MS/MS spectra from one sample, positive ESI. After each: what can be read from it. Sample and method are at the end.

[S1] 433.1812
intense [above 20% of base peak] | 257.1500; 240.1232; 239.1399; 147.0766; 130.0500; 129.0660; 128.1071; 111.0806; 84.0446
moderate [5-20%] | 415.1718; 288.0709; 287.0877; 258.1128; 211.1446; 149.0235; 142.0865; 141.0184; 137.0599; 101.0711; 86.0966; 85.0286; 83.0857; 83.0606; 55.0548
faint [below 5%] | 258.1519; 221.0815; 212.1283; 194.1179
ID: Likely formula C18H28N2O10 ([M+H]+, ion C18H29N2O10+). Class: Carboxylic acids and derivatives. Confidence 0.95. Elutes at 2.2 min.
Peaks: 415.1718 C18H27N2O9+ (loss of H2O); 288.0709 C11H14NO8+; 287.0877 C11H15N2O7+; 258.1128 C15H16NO3+; 257.1500 C12H21N2O4+; 240.1232 C12H18NO4+; 239.1399 C12H19N2O3+; 212.1283 C11H18NO3+; 211.1446 C11H19N2O2+; 149.0235 C8H5O3+; 147.0766 C5H11N2O3+; 142.0865 C7H12NO2+; 141.0184 C6H5O4+; 137.0599 C8H9O2+; 130.0500 C5H8NO3+; 129.0660 C5H9N2O2+; 128.1071 C7H14NO+; 111.0806 C7H11O+; 101.0711 C4H9N2O+; 86.0966 C5H12N+; 85.0286 C4H5O2+; 84.0446 C4H6NO+; 83.0857 C6H11+; 83.0606 C4H7N2+; 55.0548 C4H7+

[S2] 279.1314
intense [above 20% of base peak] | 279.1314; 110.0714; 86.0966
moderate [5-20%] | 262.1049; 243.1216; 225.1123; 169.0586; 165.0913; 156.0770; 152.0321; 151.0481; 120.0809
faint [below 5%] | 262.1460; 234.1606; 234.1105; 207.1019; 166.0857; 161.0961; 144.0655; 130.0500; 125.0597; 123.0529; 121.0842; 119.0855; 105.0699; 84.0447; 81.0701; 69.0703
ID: Likely formula C12H20N2O4 ([M+Na]+, ion C12H20N2NaO4+). Class: Carboxylic acids and derivatives. Confidence 0.98. Elutes at 2.2 min.
Peaks: 279.1314 precursor; 262.1049 C12H17NNaO4+ (loss of NH3); 234.1105 C11H17NNaO3+ (loss of CH3NO); 225.1123 C12H17O4+ (loss of H3N2Na); 207.1019 C12H15O3+ (loss of H5N2NaO); 169.0586 C5H10N2NaO3+; 166.0857 C9H12NO2+; 165.0913 C10H13O2+; 161.0961 C11H13O+; 152.0321 C5H7NNaO3+; 151.0481 C5H8N2NaO2+; 144.0655 C6H10NO3+; 130.0500 C5H8NO3+; 125.0597 C7H9O2+; 123.0529 C4H8N2NaO+; 120.0809 C8H10N+; 119.0855 C9H11+; 105.0699 C8H9+; 86.0966 C5H12N+; 84.0447 C4H6NO+; 81.0701 C6H9+; 69.0703 C5H9+

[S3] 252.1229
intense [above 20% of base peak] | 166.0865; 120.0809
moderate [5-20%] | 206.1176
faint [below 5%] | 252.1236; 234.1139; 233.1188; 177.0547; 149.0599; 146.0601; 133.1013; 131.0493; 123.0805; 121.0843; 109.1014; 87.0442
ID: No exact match. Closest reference: 3-hydroxypentanoyl phenylalanine, CCC(O)CC(=O)NC(Cc1ccccc1)C(=O)O ([M+H]+ 266.1387), shifted by -14.0157 (-CH2). (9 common, 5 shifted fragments) Ion C13H18NO4+, neutral C13H17NO4. Suggests one CH2 fewer (demethylated form or lower homolog). The formula is firmer than the structure. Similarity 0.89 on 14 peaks. Elutes at 2.3 min.
Peaks: 252.1236 precursor; 234.1139 C13H16NO3+ (loss of H2O); 206.1176 C12H16NO2+ (loss of CH2O2); 166.0865 C9H12NO2+ (loss of C4H6O2); 149.0599 C9H9O2+; 146.0601 C9H8NO+; 131.0493 C9H7O+; 120.0809 C8H10N+; 87.0442 C4H7O2+

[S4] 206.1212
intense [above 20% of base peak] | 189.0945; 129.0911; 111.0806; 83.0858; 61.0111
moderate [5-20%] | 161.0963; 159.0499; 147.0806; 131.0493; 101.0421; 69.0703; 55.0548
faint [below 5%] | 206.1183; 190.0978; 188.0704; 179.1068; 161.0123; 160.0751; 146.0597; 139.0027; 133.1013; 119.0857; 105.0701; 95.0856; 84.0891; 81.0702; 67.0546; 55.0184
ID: Ion formula probably C9H20NO2S+. Confidence 0.63. Elutes at 2.3 min.
Peaks: 189.0945 C9H17O2S+ (loss of NH3); 129.0911 C7H13O2+ (loss of C2H7NS); 111.0806 C7H11O+ (loss of C2H9NOS); 101.0421 C5H9S+; 83.0858 C6H11+; 69.0703 C5H9+; 61.0111 C2H5S+; 55.0548 C4H7+

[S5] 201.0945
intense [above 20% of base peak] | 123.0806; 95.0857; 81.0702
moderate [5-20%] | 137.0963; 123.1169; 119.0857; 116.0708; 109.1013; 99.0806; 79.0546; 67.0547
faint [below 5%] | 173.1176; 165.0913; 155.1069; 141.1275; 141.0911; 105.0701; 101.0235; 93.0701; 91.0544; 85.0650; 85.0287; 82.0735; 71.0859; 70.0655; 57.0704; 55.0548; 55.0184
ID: Ion formula C10H17O2S+; adduct and structure open. Confidence 0.96. Elutes at 2.5 min.
Peaks: 137.0963 C9H13O+ (loss of CH4OS); 123.1169 C9H15+ (loss of CH2O2S); 123.0806 C8H11O+ (loss of C2H6OS); 119.0857 C9H11+ (loss of CH6O2S); 109.1013 C8H13+ (loss of C2H4O2S); 99.0806 C6H11O+; 95.0857 C7H11+; 93.0701 C7H9+; 81.0702 C6H9+; 79.0546 C6H7+; 71.0859 C5H11+; 67.0547 C5H7+; 57.0704 C4H9+

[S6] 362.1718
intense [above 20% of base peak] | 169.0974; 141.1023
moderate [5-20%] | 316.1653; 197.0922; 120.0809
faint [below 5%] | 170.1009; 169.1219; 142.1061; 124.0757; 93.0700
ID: Likely formula C18H23N3O5 ([M+H]+, ion C18H24N3O5+). Class: Carboxylic acids and derivatives. Confidence 0.75. Elutes at 2.6 min.
Possible structures for C18H23N3O5 [M+H]+ (probability): CC(C)C1N=C(O)C(CC(=O)NC(Cc2ccccc2)C(=O)O)N=C1O (in silico): 14%; none of these: 86%
Peaks: 316.1653 C17H22N3O3+ (loss of CH2O2); 197.0922 C9H13N2O3+; 169.0974 C8H13N2O2+; 141.1023 C7H13N2O+; 120.0809 C8H10N+

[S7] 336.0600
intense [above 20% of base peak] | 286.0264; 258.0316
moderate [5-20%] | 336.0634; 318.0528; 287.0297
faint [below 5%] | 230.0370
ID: The ion is best explained as C15H12F2N3O2S+. Elutes at 2.8 min.
Peaks: 336.0634 precursor; 318.0528 C15H10F2N3OS+ (loss of H2O); 286.0264 C14H6F2N3S+ (loss of CH6O2)

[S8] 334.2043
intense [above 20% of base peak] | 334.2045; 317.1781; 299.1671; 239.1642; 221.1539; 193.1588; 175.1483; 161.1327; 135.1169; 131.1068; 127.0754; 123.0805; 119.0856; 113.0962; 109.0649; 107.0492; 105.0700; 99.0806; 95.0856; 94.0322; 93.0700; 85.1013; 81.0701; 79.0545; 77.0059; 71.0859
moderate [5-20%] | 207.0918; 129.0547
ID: The ion is best explained as C16H32NO4S+. Elutes at 2.8 min.
Peaks: 334.2045 precursor; 317.1781 C16H29O4S+ (loss of NH3); 299.1671 C16H27O3S+ (loss of H2O + NH3); 239.1642 C14H23O3+ (loss of C2H9NOS); 221.1539 C14H21O2+; 193.1588 C13H21O+; 175.1483 C13H19+; 161.1327 C12H17+; 135.1169 C10H15+; 131.1068 C7H15O2+; 129.0547 C6H9O3+; 127.0754 C7H11O2+; 123.0805 C8H11O+; 119.0856 C9H11+; 113.0962 C7H13O+; 109.0649 C7H9O+; 107.0492 C7H7O+; 105.0700 C8H9+; 99.0806 C6H11O+; 95.0856 C7H11+; 94.0322 C2H8NOS+; 93.0700 C7H9+; 85.1013 C6H13+; 81.0701 C6H9+; 79.0545 C6H7+; 77.0059 C2H5OS+; 71.0859 C5H11+

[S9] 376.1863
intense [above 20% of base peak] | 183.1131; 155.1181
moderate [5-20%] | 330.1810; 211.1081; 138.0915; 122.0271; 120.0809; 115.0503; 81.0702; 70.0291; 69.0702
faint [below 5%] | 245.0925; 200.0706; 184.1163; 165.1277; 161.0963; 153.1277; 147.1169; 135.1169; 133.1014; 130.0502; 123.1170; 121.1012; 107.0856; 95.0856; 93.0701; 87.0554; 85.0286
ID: Ion formula C19H26N3O5+; adduct and structure open. Confidence 0.99. Elutes at 2.9 min.
Peaks: 330.1810 C18H24N3O3+ (loss of CH2O2); 245.0925 C13H13N2O3+; 211.1081 C10H15N2O3+; 183.1131 C9H15N2O2+; 155.1181 C8H15N2O+; 138.0915 C8H12NO+; 121.1012 C9H13+; 120.0809 C8H10N+; 115.0503 C4H7N2O2+; 95.0856 C7H11+; 85.0286 C4H5O2+; 81.0702 C6H9+; 70.0291 C3H4NO+; 69.0702 C5H9+

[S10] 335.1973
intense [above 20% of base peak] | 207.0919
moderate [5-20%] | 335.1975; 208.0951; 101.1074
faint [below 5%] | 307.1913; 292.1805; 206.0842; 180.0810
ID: Likely formula C19H22N6 ([M+H]+, ion C19H23N6+). Class: Benzene and substituted derivatives. Confidence 0.98. Elutes at 2.9 min.
Possible structures for C19H22N6 [M+H]+ (probability): CCCCC(N)=NCc1ccc(-c2ccccc2-c2nn[nH]n2)cc1: 29%; CN1CCN(Cc2ccc(-c3ccccc3-c3nn[nH]n3)cc2)CC1: 17%; none of these: 54%
Peaks: 335.1975 precursor; 207.0919 C14H11N2+; 101.1074 C5H13N2+

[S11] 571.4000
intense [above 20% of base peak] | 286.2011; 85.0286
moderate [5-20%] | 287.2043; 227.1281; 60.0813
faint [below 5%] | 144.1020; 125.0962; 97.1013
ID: Ion formula C30H55N2O8+; adduct and structure open. Class: Fatty Acyls. Confidence 0.97. Elutes at 2.9 min.
Peaks: 286.2011 C15H28NO4+; 227.1281 C12H19O4+; 85.0286 C4H5O2+; 60.0813 C3H10N+

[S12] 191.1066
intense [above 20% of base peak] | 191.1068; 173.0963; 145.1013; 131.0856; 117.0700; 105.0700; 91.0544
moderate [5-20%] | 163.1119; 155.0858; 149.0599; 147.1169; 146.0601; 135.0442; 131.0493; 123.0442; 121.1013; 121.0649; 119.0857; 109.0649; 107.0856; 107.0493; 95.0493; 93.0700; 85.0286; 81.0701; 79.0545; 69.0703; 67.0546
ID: C12H14O2, [M+H]+: CCC=Cc1oc(O)c2c1CCC=C2 or an isomer (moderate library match). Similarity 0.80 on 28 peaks. Elutes at 2.9 min.
Peaks: 191.1068 precursor; 173.0963 C12H13O+ (loss of H2O); 163.1119 C11H15O+ (loss of CO); 155.0858 C12H11+ (loss of 2 H2O); 149.0599 C9H9O2+ (loss of C3H6); 145.1013 C11H13+ (loss of CH2O2); 135.0442 C8H7O2+ (loss of C4H8); 131.0856 C10H11+ (loss of C2H4O2); 131.0493 C9H7O+ (loss of C3H8O); 121.1013 C9H13+ (loss of C3H2O2); 121.0649 C8H9O+ (loss of C4H6O); 119.0857 C9H11+ (loss of C3H4O2); 117.0700 C9H9+ (loss of C3H6O2); 107.0856 C8H11+ (loss of C4H4O2); 107.0493 C7H7O+ (loss of C5H8O); 105.0700 C8H9+ (loss of C4H6O2); 95.0493 C6H7O+ (loss of C6H8O); 93.0700 C7H9+ (loss of C5H6O2); 91.0544 C7H7+; 81.0701 C6H9+; 79.0545 C6H7+; 67.0546 C5H7+

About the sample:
Source: Homo sapiens
Mass spectrometer: Q Exactive
Preparation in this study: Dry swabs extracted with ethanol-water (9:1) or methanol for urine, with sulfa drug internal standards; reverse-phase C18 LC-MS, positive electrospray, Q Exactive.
Material: urine
Method: C18 positive ESI, Q Exactive
Clinical group: healthy
Extract: methanol
Dataset: Amerindians UrbanizationGradient
